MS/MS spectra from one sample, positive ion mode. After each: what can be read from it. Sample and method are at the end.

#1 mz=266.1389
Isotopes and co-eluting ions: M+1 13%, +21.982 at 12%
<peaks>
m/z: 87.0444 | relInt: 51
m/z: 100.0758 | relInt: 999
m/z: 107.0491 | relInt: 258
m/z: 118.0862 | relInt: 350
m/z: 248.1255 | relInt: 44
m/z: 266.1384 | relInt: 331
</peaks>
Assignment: Ion formula C14H20NO4+; adduct and structure open. Estimated probability 1.00. It comes off at 493 s. Energy setting: 30.

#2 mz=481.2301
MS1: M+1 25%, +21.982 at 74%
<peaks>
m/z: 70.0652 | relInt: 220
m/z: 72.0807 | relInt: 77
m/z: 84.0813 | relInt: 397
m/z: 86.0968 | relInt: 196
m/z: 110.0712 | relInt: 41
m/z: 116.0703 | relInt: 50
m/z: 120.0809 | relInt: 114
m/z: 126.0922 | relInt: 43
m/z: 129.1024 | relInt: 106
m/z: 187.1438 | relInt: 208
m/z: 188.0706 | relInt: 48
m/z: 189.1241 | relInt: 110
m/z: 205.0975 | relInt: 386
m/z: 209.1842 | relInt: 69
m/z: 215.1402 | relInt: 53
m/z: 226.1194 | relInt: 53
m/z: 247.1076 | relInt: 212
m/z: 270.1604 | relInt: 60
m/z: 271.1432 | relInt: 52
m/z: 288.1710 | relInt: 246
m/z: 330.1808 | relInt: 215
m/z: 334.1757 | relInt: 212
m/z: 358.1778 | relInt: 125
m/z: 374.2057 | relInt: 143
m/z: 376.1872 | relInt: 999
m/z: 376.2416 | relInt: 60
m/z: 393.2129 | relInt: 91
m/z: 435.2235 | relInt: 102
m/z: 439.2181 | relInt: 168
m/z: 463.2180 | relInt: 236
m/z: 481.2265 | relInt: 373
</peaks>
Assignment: Likely formula C22H32N4O8 ([M+H]+, ion C22H33N4O8+). Estimated probability 0.93. It comes off at 493 s. Energy setting: 30.

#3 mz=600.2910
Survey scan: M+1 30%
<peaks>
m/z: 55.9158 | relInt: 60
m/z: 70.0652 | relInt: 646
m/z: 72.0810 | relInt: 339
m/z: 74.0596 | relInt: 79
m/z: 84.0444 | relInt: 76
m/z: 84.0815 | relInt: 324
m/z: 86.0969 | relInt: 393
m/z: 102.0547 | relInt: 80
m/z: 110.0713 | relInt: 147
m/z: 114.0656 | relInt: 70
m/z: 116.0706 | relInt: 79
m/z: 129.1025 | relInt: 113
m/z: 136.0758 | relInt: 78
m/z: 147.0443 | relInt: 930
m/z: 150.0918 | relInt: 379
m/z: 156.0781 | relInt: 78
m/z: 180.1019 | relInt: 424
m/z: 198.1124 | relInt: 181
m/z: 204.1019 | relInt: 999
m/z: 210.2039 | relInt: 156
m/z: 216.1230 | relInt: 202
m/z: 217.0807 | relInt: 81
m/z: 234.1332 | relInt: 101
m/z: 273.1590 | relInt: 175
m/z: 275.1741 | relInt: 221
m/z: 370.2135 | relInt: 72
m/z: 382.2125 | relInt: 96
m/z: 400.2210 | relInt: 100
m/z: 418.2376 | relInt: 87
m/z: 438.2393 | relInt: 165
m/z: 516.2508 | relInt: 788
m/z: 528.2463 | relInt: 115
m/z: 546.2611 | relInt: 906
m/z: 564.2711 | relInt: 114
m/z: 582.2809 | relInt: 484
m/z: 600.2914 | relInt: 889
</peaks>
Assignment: Likely formula C31H41N3O9 ([M+H]+, ion C31H42N3O9+). Estimated probability 0.92. It comes off at 493 s. Energy setting: 30.
Structure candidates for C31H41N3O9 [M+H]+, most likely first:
- O=C(C=Cc1ccc(O)cc1)NCCCN(CCCCNCC(=O)C(O)C(O)C(O)CO)C(=O)C=Cc1ccc(O)cc1 (in silico) (0.14)
- other (0.86)

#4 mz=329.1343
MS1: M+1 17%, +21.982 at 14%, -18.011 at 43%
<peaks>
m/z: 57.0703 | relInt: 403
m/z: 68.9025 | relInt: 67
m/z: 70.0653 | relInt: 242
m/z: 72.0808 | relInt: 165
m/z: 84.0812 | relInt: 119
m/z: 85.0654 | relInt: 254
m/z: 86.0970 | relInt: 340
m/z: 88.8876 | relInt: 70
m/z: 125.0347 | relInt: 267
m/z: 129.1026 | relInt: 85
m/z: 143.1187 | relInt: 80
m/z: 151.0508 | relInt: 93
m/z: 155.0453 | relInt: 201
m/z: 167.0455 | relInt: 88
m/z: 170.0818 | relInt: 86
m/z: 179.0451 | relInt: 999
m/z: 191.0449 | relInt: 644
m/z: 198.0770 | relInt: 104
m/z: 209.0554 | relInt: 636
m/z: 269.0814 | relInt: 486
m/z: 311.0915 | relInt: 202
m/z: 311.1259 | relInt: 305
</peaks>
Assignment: Likely formula C14H20N2O7 ([M+H]+, ion C14H21N2O7+). Estimated probability 0.95. It comes off at 493 s. Energy setting: 30.

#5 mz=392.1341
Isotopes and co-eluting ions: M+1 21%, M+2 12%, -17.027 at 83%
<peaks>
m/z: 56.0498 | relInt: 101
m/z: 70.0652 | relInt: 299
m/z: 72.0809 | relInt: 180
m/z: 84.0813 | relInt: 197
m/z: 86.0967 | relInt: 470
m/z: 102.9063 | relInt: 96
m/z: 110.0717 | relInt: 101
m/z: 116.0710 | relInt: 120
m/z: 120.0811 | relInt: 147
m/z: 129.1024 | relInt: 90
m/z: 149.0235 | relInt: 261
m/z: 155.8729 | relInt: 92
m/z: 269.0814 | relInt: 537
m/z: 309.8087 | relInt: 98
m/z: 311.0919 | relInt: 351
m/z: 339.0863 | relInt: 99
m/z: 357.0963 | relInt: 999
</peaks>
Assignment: Ion formula C19H22NO8+; adduct and structure open. Estimated probability 0.99. It comes off at 495 s. Energy setting: 30.

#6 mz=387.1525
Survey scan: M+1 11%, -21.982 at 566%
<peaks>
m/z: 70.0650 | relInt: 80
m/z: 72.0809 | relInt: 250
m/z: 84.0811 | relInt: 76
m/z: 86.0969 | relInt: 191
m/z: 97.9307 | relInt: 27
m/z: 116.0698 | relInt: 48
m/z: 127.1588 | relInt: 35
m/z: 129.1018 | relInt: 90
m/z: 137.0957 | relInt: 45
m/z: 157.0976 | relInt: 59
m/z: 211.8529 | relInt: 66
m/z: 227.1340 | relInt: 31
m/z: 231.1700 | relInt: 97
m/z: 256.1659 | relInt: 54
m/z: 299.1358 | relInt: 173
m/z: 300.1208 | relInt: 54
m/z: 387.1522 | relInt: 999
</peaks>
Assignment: Likely formula C18H24N2O6 ([M+Na]+, ion C18H24N2NaO6+). Class: Cinnamic acids and derivatives. This ion alone may not settle the call. Estimated probability 0.91. It comes off at 495 s. Energy setting: 30.

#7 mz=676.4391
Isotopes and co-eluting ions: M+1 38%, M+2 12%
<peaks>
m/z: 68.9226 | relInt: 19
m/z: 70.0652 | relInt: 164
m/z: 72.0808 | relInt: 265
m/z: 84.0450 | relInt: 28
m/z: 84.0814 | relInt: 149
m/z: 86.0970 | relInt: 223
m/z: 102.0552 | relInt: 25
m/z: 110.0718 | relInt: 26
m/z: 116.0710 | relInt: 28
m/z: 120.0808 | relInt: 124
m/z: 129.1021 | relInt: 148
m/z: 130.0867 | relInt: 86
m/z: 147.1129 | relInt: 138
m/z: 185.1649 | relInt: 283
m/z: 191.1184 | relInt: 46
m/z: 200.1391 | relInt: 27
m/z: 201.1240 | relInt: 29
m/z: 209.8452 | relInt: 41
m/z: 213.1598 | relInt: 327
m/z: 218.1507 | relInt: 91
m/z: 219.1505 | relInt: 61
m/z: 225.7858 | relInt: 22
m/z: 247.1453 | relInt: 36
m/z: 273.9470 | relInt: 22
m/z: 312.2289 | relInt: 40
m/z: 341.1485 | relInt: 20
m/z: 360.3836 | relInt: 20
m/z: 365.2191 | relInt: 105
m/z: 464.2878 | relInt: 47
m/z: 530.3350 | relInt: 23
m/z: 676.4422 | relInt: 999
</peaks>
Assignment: Likely formula C34H57N7O7 ([M+H]+, ion C34H58N7O7+). Estimated probability 0.99. It comes off at 496 s. Energy setting: 30.

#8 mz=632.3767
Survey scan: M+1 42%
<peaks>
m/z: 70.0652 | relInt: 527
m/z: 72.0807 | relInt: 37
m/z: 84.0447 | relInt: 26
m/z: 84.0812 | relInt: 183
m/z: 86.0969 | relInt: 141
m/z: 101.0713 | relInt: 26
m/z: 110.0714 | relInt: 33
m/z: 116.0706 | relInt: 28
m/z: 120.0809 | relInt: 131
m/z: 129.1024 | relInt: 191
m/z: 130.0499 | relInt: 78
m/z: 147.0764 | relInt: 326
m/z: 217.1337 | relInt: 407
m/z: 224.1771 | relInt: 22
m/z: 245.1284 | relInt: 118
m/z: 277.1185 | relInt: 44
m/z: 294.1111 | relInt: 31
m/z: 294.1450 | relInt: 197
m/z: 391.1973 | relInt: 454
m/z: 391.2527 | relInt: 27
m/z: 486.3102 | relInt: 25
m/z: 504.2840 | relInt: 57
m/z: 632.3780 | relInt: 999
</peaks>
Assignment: Likely formula C31H49N7O7 ([M+H]+, ion C31H50N7O7+). Class: Polypeptides. Estimated probability 0.91. It comes off at 497 s. Energy setting: 30.

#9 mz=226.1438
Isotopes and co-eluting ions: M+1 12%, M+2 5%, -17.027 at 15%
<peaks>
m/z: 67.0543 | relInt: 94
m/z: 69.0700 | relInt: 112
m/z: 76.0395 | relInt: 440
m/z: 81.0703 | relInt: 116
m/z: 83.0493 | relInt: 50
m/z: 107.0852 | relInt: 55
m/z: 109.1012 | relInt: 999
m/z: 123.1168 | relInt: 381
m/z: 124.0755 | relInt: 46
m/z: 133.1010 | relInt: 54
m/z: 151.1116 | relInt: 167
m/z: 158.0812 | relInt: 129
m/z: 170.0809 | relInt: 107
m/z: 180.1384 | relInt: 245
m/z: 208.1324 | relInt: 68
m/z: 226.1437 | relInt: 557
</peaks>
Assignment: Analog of *N=CC(=O)O with * = one 8:1 acyl chain; mass difference +28.0313, +C2H4. Formula C12H19NO3, [M+H]+. The scaffold is a hypothesis. It comes off at 497 s. Energy setting: 30.

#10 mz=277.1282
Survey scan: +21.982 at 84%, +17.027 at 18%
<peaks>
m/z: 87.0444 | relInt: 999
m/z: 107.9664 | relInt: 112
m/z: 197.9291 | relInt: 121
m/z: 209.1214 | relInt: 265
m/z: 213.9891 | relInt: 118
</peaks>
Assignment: Ion formula C12H21O7+; adduct and structure open. Estimated probability 0.94. It comes off at 498 s. Energy setting: 30.
Structure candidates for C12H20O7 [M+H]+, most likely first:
- 3R-[3R-(3R-Hydroxybutyryloxy)-butyryloxy)buteric acid, CC(O)CC(=O)OC(C)CC(=O)OC(C)CC(=O)O (0.28)
- other (0.72)

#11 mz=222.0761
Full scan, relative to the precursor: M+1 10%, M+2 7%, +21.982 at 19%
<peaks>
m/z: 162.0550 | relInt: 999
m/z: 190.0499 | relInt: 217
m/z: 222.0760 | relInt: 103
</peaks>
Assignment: Ion formula C11H12NO4+; adduct and structure open. Estimated probability 0.99. It comes off at 499 s. Energy setting: 30.

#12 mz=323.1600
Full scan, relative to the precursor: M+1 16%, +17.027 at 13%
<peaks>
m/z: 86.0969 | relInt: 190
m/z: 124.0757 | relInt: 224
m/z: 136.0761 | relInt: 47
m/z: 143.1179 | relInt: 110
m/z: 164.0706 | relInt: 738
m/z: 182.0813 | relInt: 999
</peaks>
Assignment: Best ion formula, uncertain: C16H23N2O5+. Estimated probability 0.51. It comes off at 499 s. Energy setting: 30.

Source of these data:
Instrument: Thermo Q Exactive Orbitrap
Study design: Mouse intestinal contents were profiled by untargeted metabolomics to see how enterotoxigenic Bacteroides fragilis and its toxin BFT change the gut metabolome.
Run type: pooled QC
Run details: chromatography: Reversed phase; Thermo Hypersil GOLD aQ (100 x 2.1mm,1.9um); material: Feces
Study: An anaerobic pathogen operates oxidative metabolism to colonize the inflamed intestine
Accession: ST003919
